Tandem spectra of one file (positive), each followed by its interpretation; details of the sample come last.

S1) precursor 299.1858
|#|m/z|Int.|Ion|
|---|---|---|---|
|1|97.0655|976|C6H9O+|
|2|107.0860|828|C8H11+|
|3|109.0653|912|C7H9O+|
|4|109.1017|713|C8H13+|
|5|111.0446|787|C6H7O2+|
|6|111.0810|1349|C7H11O+|
|7|113.0603|1235|C6H9O2+|
|8|123.0809|9999|C8H11O+|
|9|129.0915|1246|C7H13O2+|
|10|139.0757|1037|C8H11O2+|
|11|153.0915|822|C9H13O2+|
|12|157.0864|745|C8H13O3+|
|13|169.0863|773|C9H13O3+|
|14|263.1649|812|C16H23O3+ loss of 2 H2O|
Assignment: Ion formula C16H27O5+; adduct and structure open. (p = 0.93). Eluted at 13.1 min.

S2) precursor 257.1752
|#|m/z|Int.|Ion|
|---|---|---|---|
|1|85.0291|2287|C4H5O2+|
|2|95.0862|2580|C7H11+|
|3|97.0655|6069|C6H9O+|
|4|99.0447|4719|C5H7O2+|
|5|109.1018|2210|C8H13+|
|6|111.0810|6528|C7H11O+|
|7|113.0602|9999|C6H9O2+|
|8|121.1017|2219|C9H13+|
|9|123.0809|7919|C8H11O+|
|10|137.0966|2539|C9H13O+|
|11|139.0756|1892|C8H11O2+|
|12|175.1486|2416|C13H19+ loss of CH6O4|
|13|221.1539|2595|C14H21O2+ loss of 2 H2O|
|14|223.1335|4135|C13H19O3+ loss of CH6O|
Assignment: Ion formula C14H25O4+; adduct and structure open. (p = 0.98). Eluted at 13.1 min.

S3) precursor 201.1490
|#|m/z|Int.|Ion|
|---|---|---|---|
|1|57.0709|732|C4H9+|
|2|81.0707|2422|C6H9+|
|3|95.0862|3242|C7H11+|
|4|97.1019|907|C7H13+|
|5|107.0861|1656|C8H11+ loss of C3H10O3|
|6|109.1018|1027|C8H13+ loss of C3H8O3|
|7|113.0602|752|C6H9O2+ loss of C5H12O|
|8|123.0810|684|C8H11O+ loss of C3H10O2|
|9|123.1173|892|C9H15+ loss of C2H6O3|
|10|125.0964|698|C8H13O+ loss of C3H8O2|
|11|137.1329|9999|C10H17+ loss of CH2O2 + H2O|
|12|147.1173|909|C11H15+ loss of 3 H2O|
|13|155.1435|642|C10H19O+ loss of CH2O2|
|14|165.1278|704|C11H17O+ loss of 2 H2O|
Assignment: Ion C11H21O3+, likely [M+H]+ of C11H20O3; structure open. (p = 0.84). Eluted at 13.5 min.
Chance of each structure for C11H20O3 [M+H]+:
26% 9-acetyl pelargonic acid, CC(=O)CCCCCCCCC(=O)O
74% other

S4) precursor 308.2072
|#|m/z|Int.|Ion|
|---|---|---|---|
|1|55.0552|1424|C4H7+|
|2|67.0553|2680|C5H7+|
|3|69.0344|3923|C4H5O+|
|4|81.0708|1638|C6H9+|
|5|85.0656|9999|C5H9O+|
|6|95.0862|6962|C7H11+|
|7|97.0654|2151|C6H9O+|
|8|99.0812|2658|C6H11O+|
|9|107.0860|1383|C8H11+|
|10|113.0604|1451|C6H9O2+|
|11|121.1018|4213|C9H13+|
|12|123.0810|2544|C8H11O+|
|13|125.0965|2510|C8H13O+|
|14|131.0710|1452|C6H11O3+|
Assignment: Ion C14H30NO6+, likely [M+NH4]+ of C14H26O6; structure open. (p = 0.98). Eluted at 13.3 min.

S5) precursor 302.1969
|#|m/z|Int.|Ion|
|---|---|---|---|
|1|97.0655|6923|C6H9O+|
|2|109.0654|4040|C7H9O+|
|3|109.1018|6645|C8H13+|
|4|111.0810|4157|C7H11O+|
|5|113.0603|9999|C6H9O2+|
|6|121.1018|6474|C9H13+|
|7|123.0809|8476|C8H11O+|
|8|137.0965|5058|C9H13O+|
|9|139.0757|6645|C8H11O2+|
|10|163.1122|6381|C11H15O+|
|11|209.1179|8568|C12H17O3+ loss of C3H11NO2|
|12|221.1537|6000||
|13|249.1491|9140|C15H21O3+ loss of 2 H2O + NH3|
|14|267.1598|5815|C15H23O4+ loss of H2O + NH3|
Assignment: Ion C15H28NO5+, likely [M+NH4]+ of C15H24O5; structure open. (p = 0.92). Eluted at 13.4 min.

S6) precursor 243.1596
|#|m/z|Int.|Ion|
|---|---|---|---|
|1|69.0708|3796|C5H9+|
|2|81.0708|2186|C6H9+|
|3|95.0862|2810|C7H11+|
|4|107.0861|2544|C8H11+|
|5|109.1018|2408|C8H13+|
|6|113.0602|4567|C6H9O2+|
|7|121.1017|5766|C9H13+|
|8|123.0810|3081|C8H11O+|
|9|123.1174|4899|C9H15+|
|10|137.0966|2014|C9H13O+|
|11|161.1329|5585|C12H17+ loss of CH6O4|
|12|179.1435|9999|C12H19O+ loss of CH2O2 + H2O|
|13|197.1544|2215|C12H21O2+ loss of CH2O2|
|14|207.1385|2536|C13H19O2+ loss of 2 H2O|
Assignment: Ion C13H23O4+, likely [M+H]+ of C13H22O4; structure open. (p = 0.90). Eluted at 13.5 min.

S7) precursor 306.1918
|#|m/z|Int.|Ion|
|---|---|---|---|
|1|57.0344|1516|C3H5O+|
|2|59.0501|1765|C3H7O+|
|3|67.0551|2291|C5H7+|
|4|69.0708|1863|C5H9+|
|5|71.0499|1645|C4H7O+|
|6|95.0862|6279|C7H11+|
|7|97.0655|9999|C6H9O+|
|8|99.0447|5717|C5H7O2+|
|9|101.0603|4130|C5H9O2+|
|10|111.0810|3117|C7H11O+|
|11|113.0602|9687|C6H9O2+|
|12|123.0810|3872|C8H11O+|
|13|131.0707|5746|C6H11O3+|
|14|137.0967|2123|C9H13O+|
Assignment: Ion C14H28NO6+, likely [M+NH4]+ of C14H24O6; structure open. (p = 0.94). Eluted at 13.5 min.

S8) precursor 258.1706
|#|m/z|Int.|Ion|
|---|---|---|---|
|1|69.0707|1009|C5H9+|
|2|95.0862|641|C7H11+|
|3|109.1017|521|C8H13+|
|4|111.0447|9999|C6H7O2+|
|5|111.0810|1046|C7H11O+|
|6|113.0603|2013|C6H9O2+|
|7|123.0812|607|C8H11O+|
|8|149.1330|951|C11H17+|
|9|177.1280|1394|C12H17O+ loss of CH7NO3|
|10|195.1386|5668|C12H19O2+ loss of CH5NO2|
|11|205.1229|2285|C13H17O2+ loss of 2 H2O + NH3|
|12|223.0646|660||
|13|223.1334|2961|C13H19O3+ loss of H2O + NH3|
|14|241.1440|2514|C13H21O4+ loss of NH3|
Assignment: Ion formula C13H24NO4+; adduct and structure open. (p = 1.00). Eluted at 13.4 min.

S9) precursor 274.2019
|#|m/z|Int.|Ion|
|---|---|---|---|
|1|71.0500|1107|C4H7O+|
|2|95.0862|1076|C7H11+|
|3|99.0447|4360|C5H7O2+|
|4|109.1018|854|C8H13+|
|5|119.0860|1027|C9H11+|
|6|123.0808|629|C8H11O+|
|7|123.1173|1048|C9H15+|
|8|135.1172|3571|C10H15+|
|9|175.1486|5527|C13H19+ loss of CH9NO4|
|10|193.1593|4133|C13H21O+ loss of CH7NO3|
|11|203.1439|1064|C14H19O+ loss of H9NO3|
|12|211.1697|2676|C13H23O2+ loss of CH5NO2|
|13|221.1541|2685|C14H21O2+ loss of 2 H2O + NH3|
|14|239.1646|9999|C14H23O3+ loss of H2O + NH3|
Assignment: Ion C14H28NO4+, likely [M+NH4]+ of C14H24O4; structure open. (p = 0.94). Eluted at 13.4 min.

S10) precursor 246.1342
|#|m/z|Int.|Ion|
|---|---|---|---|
|1|81.0706|657|C6H9+|
|2|97.0655|222||
|3|99.0811|662|C6H11O+|
|4|109.0653|9999|C7H9O+|
|5|123.0807|228||
|6|127.0758|1593|C7H11O2+|
|7|165.1279|237||
|8|169.0864|903|C9H13O3+ loss of C2H7NO2|
|9|169.1228|283||
|10|183.1385|269||
|11|193.1231|654||
|12|211.1336|1161||
Assignment: Ion C11H20NO5+, likely [M+NH4]+ of C11H16O5; structure open. (p = 0.93). Eluted at 13.2 min.

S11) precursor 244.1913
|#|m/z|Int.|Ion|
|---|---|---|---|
|1|81.0707|1140|C6H9+|
|2|83.0863|958|C6H11+|
|3|95.0862|1056|C7H11+|
|4|109.0653|1011|C7H9O+|
|5|121.1016|1141|C9H13+|
|6|163.1485|2041|C12H19+ loss of CH7NO3|
|7|167.1070|1119|C10H15O2+ loss of C3H11NO|
|8|169.0865|1280||
|9|180.1751|3830|C12H22N+ loss of CH2O2 + H2O|
|10|181.1588|1023|C12H21O+ loss of CH5NO2|
|11|198.1859|895|C12H24NO+ loss of CH2O2|
|12|208.1702|929|C13H22NO+ loss of 2 H2O|
|13|209.1180|2021||
|14|226.1805|9999|C13H24NO2+ loss of H2O|
Assignment: Ion C13H26NO3+, likely [M+H]+ of C13H25NO3; structure open. Class: Fatty Acyls. (p = 0.94). Eluted at 13.4 min.
Chance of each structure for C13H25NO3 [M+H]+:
21% 13-amino-13-oxotridecanoic acid, NC(=O)CCCCCCCCCCCC(=O)O (in silico)
79% other

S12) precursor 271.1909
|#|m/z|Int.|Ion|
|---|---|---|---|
|1|95.0862|2079|C7H11+|
|2|97.0654|3769|C6H9O+|
|3|99.0447|1848|C5H7O2+|
|4|101.0603|4494|C5H9O2+|
|5|107.0861|1922|C8H11+|
|6|109.1017|2042|C8H13+|
|7|111.0810|2983|C7H11O+|
|8|113.0602|5956|C6H9O2+|
|9|115.0758|3415|C6H11O2+|
|10|123.0809|9999|C8H11O+|
|11|153.0914|3137|C9H13O2+|
|12|155.1069|2167|C9H15O2+|
|13|195.1021|4433||
|14|253.1435|1815||
Assignment: Ion C15H27O4+, likely [M+H]+ of C15H26O4; structure open. (p = 0.95). Eluted at 13.2 min.

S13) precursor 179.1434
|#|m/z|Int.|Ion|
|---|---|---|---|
|1|57.0709|2534|C4H9+|
|2|59.0501|4648|C3H7O+|
|3|95.0862|3431|C7H11+ loss of C5H8O|
|4|105.0704|1862|C8H9+ loss of C4H10O|
|5|107.0863|1955|C8H11+ loss of C4H8O|
|6|109.1017|3533|C8H13+ loss of C4H6O|
|7|119.0860|7433|C9H11+ loss of C3H8O|
|8|121.0653|2260|C8H9O+ loss of C4H10|
|9|121.1016|9999|C9H13+ loss of C3H6O|
|10|133.1013|2218|C10H13+ loss of C2H6O|
|11|137.0965|6360|C9H13O+ loss of C3H6|
|12|161.0965|6484||
|13|161.1328|4748|C12H17+ loss of H2O|
|14|179.1432|7018|C12H19O+ (precursor)|
Assignment: Ion formula C12H19O+; adduct and structure open. (p = 1.00). Eluted at 13.6 min.

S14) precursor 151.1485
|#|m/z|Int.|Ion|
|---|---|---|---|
|1|67.0551|2480|C5H7+ loss of C6H12|
|2|81.0706|5000|C6H9+ loss of C5H10|
|3|89.0604|2333||
|4|93.0705|2666|C7H9+ loss of C4H10|
|5|95.0861|9999|C7H11+ loss of C4H8|
|6|105.0704|2651||
|7|107.0861|8686|C8H11+ loss of C3H8|
|8|109.0653|5703||
|9|109.1017|9413|C8H13+ loss of C3H6|
|10|123.0809|2851||
|11|123.1171|2125|C9H15+ loss of C2H4|
|12|133.0656|1396||
|13|133.1013|1644||
|14|151.1483|3156|C11H19+ (precursor)|
Assignment: Ion formula C11H19+; adduct and structure open. (p = 1.00). Eluted at 13.6 min.

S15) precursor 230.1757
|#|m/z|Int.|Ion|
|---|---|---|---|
|1|83.0865|292||
|2|109.1019|552|C8H13+|
|3|111.0810|583|C7H11O+|
|4|119.0859|414|C9H11+|
|5|121.1016|1588|C9H13+|
|6|135.1172|400|C10H15+ loss of C2H9NO3|
|7|137.0965|1665|C9H13O+ loss of C3H11NO2|
|8|149.1328|1461|C11H17+ loss of CH7NO3|
|9|153.1280|397||
|10|155.1069|317||
|11|167.1432|357||
|12|177.1279|3156|C12H17O+ loss of 2 H2O + NH3|
|13|195.1386|9999|C12H19O2+ loss of H2O + NH3|
|14|213.1492|995|C12H21O3+ loss of NH3|
Assignment: Ion C12H24NO3+, likely [M+NH4]+ of C12H20O3; structure open. Class: Lactones. (p = 0.96). Eluted at 13.5 min.

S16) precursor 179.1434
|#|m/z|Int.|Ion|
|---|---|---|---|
|1|57.0709|1561|C4H9+|
|2|59.0501|2147|C3H7O+|
|3|95.0862|1166|C7H11+ loss of C5H8O|
|4|109.1019|879|C8H13+ loss of C4H6O|
|5|119.0861|3342|C9H11+ loss of C3H8O|
|6|121.0653|939|C8H9O+ loss of C4H10|
|7|121.1016|9999|C9H13+ loss of C3H6O|
|8|123.0810|1223|C8H11O+ loss of C4H8|
|9|133.1017|1045|C10H13+ loss of C2H6O|
|10|137.0966|2964|C9H13O+ loss of C3H6|
|11|161.0603|719||
|12|161.0964|3601||
|13|161.1330|1473|C12H17+ loss of H2O|
|14|179.1431|2329|C12H19O+ (precursor)|
Assignment: Ion formula C12H19O+; adduct and structure open. (p = 1.00). Eluted at 13.3 min.

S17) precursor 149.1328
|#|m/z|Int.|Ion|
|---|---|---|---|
|1|59.0502|3286||
|2|73.0657|7187||
|3|79.0550|2860|C6H7+ loss of C5H10|
|4|81.0707|2509|C6H9+ loss of C5H8|
|5|91.0551|2535|C7H7+ loss of C4H10|
|6|93.0706|8782|C7H9+ loss of C4H8|
|7|105.0705|2218|C8H9+ loss of C3H8|
|8|107.0861|9999|C8H11+ loss of C3H6|
|9|108.9048|8470||
|10|121.0289|2628||
|11|121.1018|9393|C9H13+ loss of C2H4|
|12|131.0497|3342||
|13|131.0859|1945||
|14|149.1329|8437|C11H17+ (precursor)|
Assignment: Ion formula C11H17+; adduct and structure open. (p = 1.00). Eluted at 13.6 min.
Chance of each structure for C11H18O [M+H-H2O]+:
6% 2-(4-methylcyclohex-3-en-1-yl)but-3-en-2-ol, C=CC(C)(O)C1CC=C(C)CC1
5% Nopol, CC1(C)C2CC=C(CCO)C1C2
89% other

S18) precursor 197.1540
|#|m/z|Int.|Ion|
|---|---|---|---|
|1|81.0707|1442|C6H9+|
|2|93.0706|1261|C7H9+|
|3|95.0862|6078|C7H11+|
|4|97.0655|4834|C6H9O+|
|5|99.0811|1789|C6H11O+ loss of C6H10O|
|6|109.1017|6982|C8H13+ loss of C4H8O2|
|7|111.0810|3115|C7H11O+ loss of C5H10O|
|8|121.1017|1531|C9H13+ loss of C3H8O2|
|9|123.0809|5610|C8H11O+ loss of C4H10O|
|10|137.0965|8129|C9H13O+ loss of C3H8O|
|11|139.0757|9999|C8H11O2+ loss of C4H10|
|12|151.1121|1675|C10H15O+ loss of C2H6O|
|13|179.1072|3415||
|14|197.1539|2026|C12H21O2+ (precursor)|
Assignment: Ion C12H21O2+, likely [M+H]+ of C12H20O2; structure open. (p = 0.74). Eluted at 13.2 min.

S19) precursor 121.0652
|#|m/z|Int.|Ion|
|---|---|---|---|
|1|59.0499|778||
|2|67.0552|516|C5H7+ loss of C3H2O|
|3|77.0392|764|C6H5+ loss of C2H4O|
|4|79.0550|2004|C6H7+ loss of C2H2O|
|5|84.9604|9643||
|6|91.0550|2544|C7H7+ loss of CH2O|
|7|93.0705|9999|C7H9+ loss of CO|
|8|95.0498|3066|C6H7O+ loss of C2H2|
|9|102.9709|1108||
|10|103.0548|813|C8H7+ loss of H2O|
|11|104.0714|670||
|12|105.0452|1199||
|13|105.0704|2717||
|14|121.0655|8412|C8H9O+ (precursor)|
Assignment: Ion formula C8H9O+; adduct and structure open. (p = 1.00). Eluted at 13.4 min.

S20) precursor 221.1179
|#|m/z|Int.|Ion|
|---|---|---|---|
|1|57.0709|3703|C4H9+|
|2|109.1018|2232|C8H13+|
|3|111.0811|3906|C7H11O+|
|4|123.0445|4140|C7H7O2+ loss of C6H10O|
|5|125.0602|3300|C7H9O2+ loss of C6H8O|
|6|133.1016|1721|C10H13+ loss of C3H4O3|
|7|137.0965|3430|C9H13O+ loss of C4H4O2|
|8|153.0915|1714|C9H13O2+ loss of C4H4O|
|9|161.0965|4726|C11H13O+ loss of C2H4O2|
|10|165.0914|3527|C10H13O2+ loss of C3H4O|
|11|175.1487|3049||
|12|179.1072|9999|C11H15O2+ loss of C2H2O|
|13|193.1593|5786||
|14|221.1175|2293|C13H17O3+ (precursor)|
Assignment: Ion formula C13H17O3+; adduct and structure open. (p = 1.00). Eluted at 13.4 min.

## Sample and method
Source given for the study: C57BL/6
Instrument: Q-Exactive
Study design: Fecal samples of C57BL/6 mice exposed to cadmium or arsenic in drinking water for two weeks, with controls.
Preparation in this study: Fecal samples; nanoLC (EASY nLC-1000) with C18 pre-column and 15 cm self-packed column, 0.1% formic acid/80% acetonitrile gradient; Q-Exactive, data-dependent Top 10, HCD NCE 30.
Method: nanoLC Q-Exactive positive DDA
Title: Fecal samples of mice exposed to heavy metals
MassIVE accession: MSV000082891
